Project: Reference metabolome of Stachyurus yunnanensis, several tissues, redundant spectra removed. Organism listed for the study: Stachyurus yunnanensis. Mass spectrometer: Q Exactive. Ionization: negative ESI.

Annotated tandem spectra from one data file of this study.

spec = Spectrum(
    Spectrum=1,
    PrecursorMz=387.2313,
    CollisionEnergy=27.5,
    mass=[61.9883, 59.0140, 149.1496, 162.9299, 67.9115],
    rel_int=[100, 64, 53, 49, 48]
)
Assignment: Unknown.

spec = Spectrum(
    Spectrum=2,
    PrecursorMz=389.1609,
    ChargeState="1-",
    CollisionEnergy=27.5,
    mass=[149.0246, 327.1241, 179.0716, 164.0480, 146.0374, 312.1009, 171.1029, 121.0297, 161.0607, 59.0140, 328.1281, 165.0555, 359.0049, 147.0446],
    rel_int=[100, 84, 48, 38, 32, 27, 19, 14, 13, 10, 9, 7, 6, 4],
    assignment=["C8H5O3-", "C19H19O5- loss of C2H6O2", "C10H11O3-", "C9H8O3-•", "C9H6O2-•", "C18H16O5-•", "C9H15O3-", "C7H5O2-", "C10H9O2-", "C2H3O2-", "", "C9H9O3-", "", "C9H7O2-"]
)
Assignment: Likely formula C21H26O7 ([M-H]-, ion C21H25O7-).
Possible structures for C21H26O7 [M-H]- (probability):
COCC=Cc1ccc(OC(CO)C(O)c2ccc(O)c(OC)c2)c(OC)c1 0.06
COc1cc(C(OC)C(CO)Oc2ccc(C=CCO)cc2OC)ccc1O (in silico) 0.04
other 0.90

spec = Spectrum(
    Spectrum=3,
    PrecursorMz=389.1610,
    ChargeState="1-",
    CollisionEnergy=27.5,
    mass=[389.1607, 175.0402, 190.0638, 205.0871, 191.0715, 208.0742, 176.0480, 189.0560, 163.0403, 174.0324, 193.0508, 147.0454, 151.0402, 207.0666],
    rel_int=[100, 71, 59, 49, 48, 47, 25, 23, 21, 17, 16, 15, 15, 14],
    assignment=["precursor", "C10H7O3-", "C11H10O3-•", "C12H13O3-", "C11H11O3-", "C11H12O4-•", "C10H8O3-•", "C11H9O3-", "C9H7O3-", "C10H6O3-•", "C10H9O4-", "C9H7O2-", "C8H7O3-", "C11H11O4-"]
)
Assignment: Likely formula C21H26O7 ([M-H]-, ion C21H25O7-).

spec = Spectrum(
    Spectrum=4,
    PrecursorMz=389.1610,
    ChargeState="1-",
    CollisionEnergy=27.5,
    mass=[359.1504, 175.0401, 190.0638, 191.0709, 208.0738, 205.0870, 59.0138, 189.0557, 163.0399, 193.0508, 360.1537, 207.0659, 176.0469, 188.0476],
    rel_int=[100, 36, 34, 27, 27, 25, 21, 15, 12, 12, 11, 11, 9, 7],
    assignment=["C20H23O6- loss of CH2O", "C10H7O3-", "C11H10O3-•", "C11H11O3-", "C11H12O4-•", "C12H13O3-", "C2H3O2-", "C11H9O3-", "C9H7O3-", "C10H9O4-", "", "C11H11O4-", "", ""]
)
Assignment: Likely formula C21H26O7 ([M-H]-, ion C21H25O7-).

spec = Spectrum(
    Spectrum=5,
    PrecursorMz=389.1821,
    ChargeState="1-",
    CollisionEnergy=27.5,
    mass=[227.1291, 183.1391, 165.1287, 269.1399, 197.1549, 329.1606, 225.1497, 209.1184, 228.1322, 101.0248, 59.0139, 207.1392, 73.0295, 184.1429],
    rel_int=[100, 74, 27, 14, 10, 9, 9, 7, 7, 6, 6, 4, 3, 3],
    assignment=["C12H19O4-", "C11H19O2-", "C11H17O-", "C14H21O5-", "C12H21O2-", "C16H25O7- loss of C2H4O2", "C13H21O3-", "C12H17O3-", "", "C4H5O3-", "C2H3O2-", "C13H19O2-", "", ""]
)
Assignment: Likely formula C18H30O9 ([M-H]-, ion C18H29O9-).

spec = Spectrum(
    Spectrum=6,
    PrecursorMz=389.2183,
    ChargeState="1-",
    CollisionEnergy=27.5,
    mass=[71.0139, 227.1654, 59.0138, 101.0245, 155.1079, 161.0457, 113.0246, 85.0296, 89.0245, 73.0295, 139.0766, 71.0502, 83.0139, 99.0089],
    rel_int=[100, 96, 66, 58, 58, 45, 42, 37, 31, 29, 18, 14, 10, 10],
    assignment=["C3H3O2-", "C13H23O3-", "C2H3O2-", "C4H5O3-", "C9H15O2-", "C6H9O5-", "C5H5O3-", "C4H5O2-", "C3H5O3-", "C3H5O2-", "C8H11O2-", "C4H7O-", "C4H3O2-", "C4H3O3-"]
)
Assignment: Composition C19H33O8-; not identified further. Likely class: Prenol lipids.

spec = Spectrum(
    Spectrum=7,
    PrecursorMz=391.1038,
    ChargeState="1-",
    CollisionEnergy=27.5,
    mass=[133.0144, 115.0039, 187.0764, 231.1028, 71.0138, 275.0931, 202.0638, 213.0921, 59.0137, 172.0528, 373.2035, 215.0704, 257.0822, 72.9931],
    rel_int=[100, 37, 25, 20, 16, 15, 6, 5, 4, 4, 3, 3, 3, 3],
    assignment=["C4H5O5-", "C4H3O4-", "C12H11O2-", "C14H15O3-", "C3H3O2-", "C15H15O5-", "", "C14H13O2-", "C2H3O2-", "", "", "", "", ""]
)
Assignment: Likely formula C19H20O9 ([M-H]-, ion C19H19O9-).

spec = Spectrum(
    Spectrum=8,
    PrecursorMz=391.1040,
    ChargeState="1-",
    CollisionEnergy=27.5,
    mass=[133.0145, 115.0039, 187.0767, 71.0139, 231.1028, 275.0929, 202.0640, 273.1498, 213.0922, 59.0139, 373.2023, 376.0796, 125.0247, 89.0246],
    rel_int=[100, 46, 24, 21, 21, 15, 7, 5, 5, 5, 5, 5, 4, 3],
    assignment=["C4H5O5-", "C4H3O4-", "C12H11O2-", "C3H3O2-", "C14H15O3-", "C15H15O5-", "", "", "C14H13O2-", "C2H3O2-", "", "", "C6H5O3-", ""]
)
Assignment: Likely formula C19H20O9 ([M-H]-, ion C19H19O9-).

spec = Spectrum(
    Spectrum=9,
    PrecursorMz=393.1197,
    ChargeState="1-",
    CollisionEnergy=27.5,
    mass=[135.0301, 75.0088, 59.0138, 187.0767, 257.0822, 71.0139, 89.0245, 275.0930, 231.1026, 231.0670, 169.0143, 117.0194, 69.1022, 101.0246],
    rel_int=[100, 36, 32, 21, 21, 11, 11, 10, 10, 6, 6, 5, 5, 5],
    assignment=["C4H7O5-", "C2H3O3-", "C2H3O2-", "C12H11O2-", "C15H13O4-", "C3H3O2-", "C3H5O3-", "C15H15O5-", "C14H15O3-", "C13H11O4-", "C7H5O5-", "C4H5O4-", "", "C4H5O3-"]
)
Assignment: Ion formula probably C19H21O9-.

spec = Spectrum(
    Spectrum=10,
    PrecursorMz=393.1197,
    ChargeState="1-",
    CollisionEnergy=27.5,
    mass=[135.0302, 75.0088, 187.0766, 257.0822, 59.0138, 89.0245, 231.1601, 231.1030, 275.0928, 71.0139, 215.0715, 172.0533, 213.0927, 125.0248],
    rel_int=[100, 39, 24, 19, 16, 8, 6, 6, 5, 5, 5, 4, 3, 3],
    assignment=["C4H7O5-", "C2H3O3-", "C12H11O2-", "C15H13O4-", "C2H3O2-", "C3H5O3-", "", "C14H15O3-", "C15H15O5-", "C3H3O2-", "C13H11O3-", "", "", ""]
)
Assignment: Likely formula C19H22O9 ([M-H]-, ion C19H21O9-).

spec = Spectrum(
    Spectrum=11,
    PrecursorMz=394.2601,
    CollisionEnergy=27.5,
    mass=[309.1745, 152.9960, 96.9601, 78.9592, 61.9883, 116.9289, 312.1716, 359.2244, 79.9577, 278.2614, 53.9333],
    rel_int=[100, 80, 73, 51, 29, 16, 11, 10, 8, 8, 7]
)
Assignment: Unassigned.

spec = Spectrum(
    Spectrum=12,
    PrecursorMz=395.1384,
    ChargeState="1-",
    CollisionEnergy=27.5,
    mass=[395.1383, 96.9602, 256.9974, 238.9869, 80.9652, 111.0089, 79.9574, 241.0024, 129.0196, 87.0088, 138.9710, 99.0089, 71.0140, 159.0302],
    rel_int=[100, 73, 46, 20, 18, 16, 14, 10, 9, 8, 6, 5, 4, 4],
    assignment=["precursor", "HO4S-", "C6H9O9S-", "C6H7O8S-", "HO3S-", "C5H3O3-", "", "C6H9O8S-", "C5H5O4-", "C3H3O3-", "C2H3O5S-", "C4H3O3-", "C3H3O2-", "C6H7O5-"]
)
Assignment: Composition C16H27O9S-; not identified further.

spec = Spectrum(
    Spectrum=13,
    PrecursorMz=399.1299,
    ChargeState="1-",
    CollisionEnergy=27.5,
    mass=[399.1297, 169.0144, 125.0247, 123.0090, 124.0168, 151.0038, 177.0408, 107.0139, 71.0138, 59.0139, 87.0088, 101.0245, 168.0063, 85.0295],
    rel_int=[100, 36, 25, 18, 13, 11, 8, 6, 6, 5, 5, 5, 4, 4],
    assignment=["precursor", "C7H5O5-", "C6H5O3-", "", "C6H4O3-•", "", "C6H9O6-", "", "C3H3O2-", "C2H3O2-", "C3H3O3-", "C4H5O3-", "C7H4O5-•", "C4H5O2-"]
)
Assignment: Likely formula C18H24O10 ([M-H]-, ion C18H23O10-).
Possible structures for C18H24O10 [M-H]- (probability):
C=CC(C)(C)OC1OC(COC(=O)c2cc(O)c(O)c(O)c2)C(O)C(O)C1O 0.10
CC(C)=CCOC1OC(COC(=O)c2cc(O)c(O)c(O)c2)C(O)C(O)C1O (in silico) 0.04
other 0.86

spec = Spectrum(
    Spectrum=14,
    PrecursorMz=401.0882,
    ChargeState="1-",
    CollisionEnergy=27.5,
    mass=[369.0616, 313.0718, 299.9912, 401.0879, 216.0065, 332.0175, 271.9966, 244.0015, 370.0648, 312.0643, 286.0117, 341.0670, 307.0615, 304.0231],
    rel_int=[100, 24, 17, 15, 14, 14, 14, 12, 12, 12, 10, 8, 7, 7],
    assignment=["C19H13O8- loss of CH4O", "C17H13O6- loss of C3H4O3", "", "precursor", "", "C15H8O9-•", "", "", "", "C17H12O6-•", "", "C18H13O7- loss of C2H4O2", "C18H11O5- loss of C2H6O4", ""]
)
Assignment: Likely formula C20H18O9 ([M-H]-, ion C20H17O9-).

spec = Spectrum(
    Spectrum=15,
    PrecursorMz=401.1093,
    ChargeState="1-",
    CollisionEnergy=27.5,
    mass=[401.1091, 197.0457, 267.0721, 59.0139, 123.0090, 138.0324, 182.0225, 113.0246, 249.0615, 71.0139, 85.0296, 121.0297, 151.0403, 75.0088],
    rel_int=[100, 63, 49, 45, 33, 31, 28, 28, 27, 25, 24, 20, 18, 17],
    assignment=["precursor", "C9H9O5-", "C9H15O9-", "C2H3O2-", "", "C7H6O3-•", "C8H6O5-•", "C5H5O3-", "C9H13O8-", "C3H3O2-", "C4H5O2-", "C7H5O2-", "C8H7O3-", "C2H3O3-"]
)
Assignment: Composition C17H21O11-; not identified further. Likely class: Organooxygen compounds.

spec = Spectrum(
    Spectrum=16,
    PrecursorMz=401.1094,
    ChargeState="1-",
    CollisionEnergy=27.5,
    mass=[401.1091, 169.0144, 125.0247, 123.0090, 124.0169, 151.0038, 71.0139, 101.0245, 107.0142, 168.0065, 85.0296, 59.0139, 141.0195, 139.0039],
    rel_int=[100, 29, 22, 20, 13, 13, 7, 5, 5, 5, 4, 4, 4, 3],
    assignment=["precursor", "C7H5O5-", "C6H5O3-", "", "C6H4O3-•", "", "C3H3O2-", "C4H5O3-", "", "C7H4O5-•", "C4H5O2-", "C2H3O2-", "C6H5O4-", ""]
)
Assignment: Composition C17H21O11-; not identified further.

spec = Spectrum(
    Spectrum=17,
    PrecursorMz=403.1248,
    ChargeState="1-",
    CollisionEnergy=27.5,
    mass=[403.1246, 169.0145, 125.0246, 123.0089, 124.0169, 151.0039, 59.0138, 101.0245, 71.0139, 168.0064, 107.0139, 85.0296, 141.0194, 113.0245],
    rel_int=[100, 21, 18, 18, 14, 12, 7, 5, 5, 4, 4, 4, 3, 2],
    assignment=["precursor", "C7H5O5-", "C6H5O3-", "", "C6H4O3-•", "", "C2H3O2-", "C4H5O3-", "C3H3O2-", "C7H4O5-•", "", "C4H5O2-", "C6H5O4-", "C5H5O3-"]
)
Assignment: Likely formula C17H24O11 ([M-H]-, ion C17H23O11-).
Possible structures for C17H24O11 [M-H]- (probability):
CC(O)C(C)OC1OC(COC(=O)c2cc(O)c(O)c(O)c2)C(O)C(O)C1O (in silico) 0.15
other 0.85

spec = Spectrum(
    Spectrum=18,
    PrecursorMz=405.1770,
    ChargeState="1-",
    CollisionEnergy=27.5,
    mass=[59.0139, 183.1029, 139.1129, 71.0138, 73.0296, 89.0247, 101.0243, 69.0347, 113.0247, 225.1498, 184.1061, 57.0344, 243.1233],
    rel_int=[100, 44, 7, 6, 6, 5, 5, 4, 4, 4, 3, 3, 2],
    assignment=["C2H3O2-", "C10H15O3-", "C9H15O-", "C3H3O2-", "C3H5O2-", "C3H5O3-", "C4H5O3-", "C4H5O-", "", "", "", "", ""]
)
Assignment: Composition C18H29O10-; not identified further.

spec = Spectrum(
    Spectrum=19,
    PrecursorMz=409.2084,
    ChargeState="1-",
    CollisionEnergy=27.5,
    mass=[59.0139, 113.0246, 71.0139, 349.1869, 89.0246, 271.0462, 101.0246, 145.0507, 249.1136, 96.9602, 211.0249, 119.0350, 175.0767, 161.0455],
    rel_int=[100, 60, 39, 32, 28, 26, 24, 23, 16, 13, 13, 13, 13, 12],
    assignment=["C2H3O2-", "C5H5O3-", "C3H3O2-", "C16H29O8- loss of C2H4O2", "C3H5O3-", "", "C4H5O3-", "C6H9O4-", "", "", "C9H7O6-", "C4H7O4-", "C11H11O2-", "C6H9O5-"]
)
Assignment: Composition C18H33O10-; not identified further.

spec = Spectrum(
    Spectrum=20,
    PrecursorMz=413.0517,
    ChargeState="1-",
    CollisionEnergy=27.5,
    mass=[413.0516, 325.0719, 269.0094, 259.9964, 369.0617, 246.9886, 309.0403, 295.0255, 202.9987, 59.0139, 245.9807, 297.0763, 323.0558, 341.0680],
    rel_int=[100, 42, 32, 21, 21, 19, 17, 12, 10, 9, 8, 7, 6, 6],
    assignment=["precursor", "C18H13O6- loss of C2O4", "", "", "C19H13O8- loss of CO2", "", "C17H9O6-", "", "", "C2H3O2-", "", "C17H13O5-", "C18H11O6- loss of C2H2O4", "C18H13O7- loss of C2O3"]
)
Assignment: Likely formula C20H14O10 ([M-H]-, ion C20H13O10-).
Possible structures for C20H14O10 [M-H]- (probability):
CCc1c(O)c2c(c(O)c1C(C)=O)C(=O)c1c(cc(O)c(C(=O)O)c1C(=O)O)C2=O 0.25
other 0.75

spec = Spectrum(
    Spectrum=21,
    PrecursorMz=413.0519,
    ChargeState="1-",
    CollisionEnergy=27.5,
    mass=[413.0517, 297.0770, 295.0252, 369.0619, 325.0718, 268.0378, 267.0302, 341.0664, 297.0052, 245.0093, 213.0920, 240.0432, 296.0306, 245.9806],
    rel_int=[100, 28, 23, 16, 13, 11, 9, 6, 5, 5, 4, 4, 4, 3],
    assignment=["precursor", "C17H13O5-", "", "C19H13O8- loss of CO2", "C18H13O6- loss of C2O4", "C15H8O5-•", "", "C18H13O7- loss of C2O3", "", "", "", "C14H8O4-•", "", ""]
)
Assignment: Likely formula C20H14O10 ([M-H]-, ion C20H13O10-).

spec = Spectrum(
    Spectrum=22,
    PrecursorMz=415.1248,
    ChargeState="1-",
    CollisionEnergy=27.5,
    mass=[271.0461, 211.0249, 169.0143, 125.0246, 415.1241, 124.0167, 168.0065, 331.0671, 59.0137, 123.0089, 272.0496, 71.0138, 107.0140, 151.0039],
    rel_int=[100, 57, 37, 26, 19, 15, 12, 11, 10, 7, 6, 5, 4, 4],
    assignment=["C11H11O8-", "C9H7O6-", "C7H5O5-", "C6H5O3-", "precursor", "C6H4O3-•", "C7H4O5-•", "C13H15O10- loss of C5H8O", "C2H3O2-", "", "", "C3H3O2-", "", ""]
)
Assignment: Likely formula C18H24O11 ([M-H]-, ion C18H23O11-).

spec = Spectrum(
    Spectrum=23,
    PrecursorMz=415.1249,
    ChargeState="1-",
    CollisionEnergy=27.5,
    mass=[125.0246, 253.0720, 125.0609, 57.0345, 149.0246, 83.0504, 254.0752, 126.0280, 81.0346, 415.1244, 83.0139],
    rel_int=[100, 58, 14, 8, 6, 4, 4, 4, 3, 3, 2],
    assignment=["C6H5O3-", "C12H13O6-", "C7H9O2-", "C3H5O-", "C8H5O3-", "", "", "", "", "precursor", ""]
)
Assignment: Likely formula C18H24O11 ([M-H]-, ion C18H23O11-).

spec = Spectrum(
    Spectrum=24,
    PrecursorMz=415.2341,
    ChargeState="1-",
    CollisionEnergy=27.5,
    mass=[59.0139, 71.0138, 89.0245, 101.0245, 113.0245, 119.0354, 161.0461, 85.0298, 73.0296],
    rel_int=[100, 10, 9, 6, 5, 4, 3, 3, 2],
    assignment=["C2H3O2-", "C3H3O2-", "C3H5O3-", "C4H5O3-", "C5H5O3-", "", "", "", ""]
)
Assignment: Composition C21H35O8-; not identified further.

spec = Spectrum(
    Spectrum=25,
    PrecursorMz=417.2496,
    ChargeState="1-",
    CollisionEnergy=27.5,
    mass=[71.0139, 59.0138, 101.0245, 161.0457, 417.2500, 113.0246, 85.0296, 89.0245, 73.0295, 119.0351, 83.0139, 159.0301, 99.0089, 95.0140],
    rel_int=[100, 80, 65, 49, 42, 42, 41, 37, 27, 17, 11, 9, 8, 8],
    assignment=["C3H3O2-", "C2H3O2-", "C4H5O3-", "C6H9O5-", "precursor", "C5H5O3-", "C4H5O2-", "C3H5O3-", "C3H5O2-", "C4H7O4-", "C4H3O2-", "C6H7O5-", "C4H3O3-", "C5H3O2-"]
)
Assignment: Composition C21H37O8-; not identified further. Likely class: Prenol lipids.

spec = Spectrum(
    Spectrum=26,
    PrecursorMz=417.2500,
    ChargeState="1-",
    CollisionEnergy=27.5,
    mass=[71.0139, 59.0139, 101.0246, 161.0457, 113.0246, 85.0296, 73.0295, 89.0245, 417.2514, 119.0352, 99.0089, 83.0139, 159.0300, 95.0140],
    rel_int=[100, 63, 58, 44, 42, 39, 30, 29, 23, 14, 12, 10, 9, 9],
    assignment=["C3H3O2-", "C2H3O2-", "C4H5O3-", "C6H9O5-", "C5H5O3-", "C4H5O2-", "C3H5O2-", "C3H5O3-", "precursor", "C4H7O4-", "C4H3O3-", "C4H3O2-", "C6H7O5-", "C5H3O2-"]
)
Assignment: Likely formula C21H38O8 ([M-H]-, ion C21H37O8-). Likely class: Prenol lipids.

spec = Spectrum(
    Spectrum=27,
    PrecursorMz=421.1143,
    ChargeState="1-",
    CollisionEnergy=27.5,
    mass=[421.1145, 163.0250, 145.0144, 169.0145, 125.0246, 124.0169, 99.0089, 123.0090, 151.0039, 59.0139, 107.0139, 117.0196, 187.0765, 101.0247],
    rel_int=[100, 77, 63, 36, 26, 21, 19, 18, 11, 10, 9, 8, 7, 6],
    assignment=["precursor", "C5H7O6-", "C5H5O5-", "C7H5O5-", "C6H5O3-", "C6H4O3-•", "C4H3O3-", "", "", "C2H3O2-", "", "C4H5O4-", "C12H11O2-", "C4H5O3-"]
)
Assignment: Likely formula C20H22O10 ([M-H]-, ion C20H21O10-).

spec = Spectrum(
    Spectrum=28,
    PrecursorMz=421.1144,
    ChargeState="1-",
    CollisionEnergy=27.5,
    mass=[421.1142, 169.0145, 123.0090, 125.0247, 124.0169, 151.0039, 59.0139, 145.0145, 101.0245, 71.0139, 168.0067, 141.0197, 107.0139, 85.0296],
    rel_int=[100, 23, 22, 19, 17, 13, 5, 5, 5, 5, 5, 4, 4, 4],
    assignment=["precursor", "C7H5O5-", "", "C6H5O3-", "C6H4O3-•", "", "C2H3O2-", "C5H5O5-", "C4H5O3-", "C3H3O2-", "C7H4O5-•", "C6H5O4-", "", "C4H5O2-"]
)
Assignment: Likely formula C20H22O10 ([M-H]-, ion C20H21O10-). Likely class: Benzene and substituted derivatives.

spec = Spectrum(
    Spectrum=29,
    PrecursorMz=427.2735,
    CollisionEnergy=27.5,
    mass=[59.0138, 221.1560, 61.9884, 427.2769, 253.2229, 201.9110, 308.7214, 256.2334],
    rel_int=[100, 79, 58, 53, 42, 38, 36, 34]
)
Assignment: No confident match or formula.

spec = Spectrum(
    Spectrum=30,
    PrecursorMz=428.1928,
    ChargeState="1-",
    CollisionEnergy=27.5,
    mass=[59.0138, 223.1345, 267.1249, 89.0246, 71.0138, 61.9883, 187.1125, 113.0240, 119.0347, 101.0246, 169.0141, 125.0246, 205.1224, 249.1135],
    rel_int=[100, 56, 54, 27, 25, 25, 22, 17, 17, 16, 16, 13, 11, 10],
    assignment=["C2H3O2-", "C13H19O3-", "C14H19O5-", "C3H5O3-", "C3H3O2-", "", "C13H15O-", "C5H5O3-", "C4H7O4-", "C4H5O3-", "C7H5O5-", "C6H5O3-", "", "C14H17O4-"]
)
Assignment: Formula only (level 4): ion C20H30NO9-; adduct uncertain.
